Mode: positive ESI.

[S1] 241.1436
strong (>30%): 95.086 [C7H11+ (loss of C6H10O4)] 99.044 [C5H7O2+ (loss of C8H14O2)] 109.065 [C7H9O+ (loss of C6H12O3)] 123.081 [C8H11O+ (loss of C5H10O3)] 125.060 [C7H9O2+ (loss of C6H12O2)] 125.096 [C8H13O+ (loss of C5H8O3)] 145.101 [C11H13+ (loss of C2H8O4)] 163.112 [C11H15O+ (loss of C2H6O3)] 165.091 [C10H13O2+ (loss of C3H8O2)] 183.102 [C10H15O3+ (loss of C3H6O)] 205.123 [C13H17O2+ (loss of 2 H2O)] 223.133 [C13H19O3+ (loss of H2O)]
medium (5-30%): 81.070 [C6H9+ (loss of C7H12O4)] 93.070 [C7H9+ (loss of C6H12O4)] 95.049 [C6H7O+ (loss of C7H14O3)] 97.065 [C6H9O+ (loss of C7H12O3)] 105.070 [C8H9+ (loss of C5H12O4)] 107.086 [C8H11+ (loss of C5H10O4)] 111.081 [C7H11O+ (loss of C6H10O3)] 119.086 [C9H11+ (loss of C4H10O4)] 121.065 [C8H9O+ (loss of C5H12O3)] 121.101 [C9H13+ (loss of C4H8O4)] 135.081 [C9H11O+ (loss of C4H10O3)] 135.117 [C10H15+ (loss of C3H6O4)] 137.096 [C9H13O+ (loss of C4H8O3)] 139.075 [C8H11O2+ (loss of C5H10O2)] 139.112 [C9H15O+ (loss of C4H6O3)] 141.091 [C8H13O2+ (loss of C5H8O2)] 147.081 [C10H11O+ (loss of C3H10O3)] 151.076 [C9H11O2+ (loss of C4H10O2)] 153.091 [C9H13O2+ (loss of C4H8O2)] 159.117 [C12H15+ (loss of CH6O4)] 177.128 [C12H17O+ (loss of CH2O2 + H2O)] 181.122 [C11H17O2+ (loss of C2H4O2)] 187.112 [C13H15O+ (loss of 3 H2O)] 241.144 [C13H21O4+ (precursor)]
Identity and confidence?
Ion formula C13H21O4+; adduct and structure open. Observed at 4.5 min.

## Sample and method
Source given for the study: environmental samples
Instrument: Q Exactive
Study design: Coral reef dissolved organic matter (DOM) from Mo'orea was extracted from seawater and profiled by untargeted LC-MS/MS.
Material: seawater DOM (PPL extract)
Setting: coral reef, Mo'orea
Method: Q Exactive LC-MS/MS, PPL extract
Title: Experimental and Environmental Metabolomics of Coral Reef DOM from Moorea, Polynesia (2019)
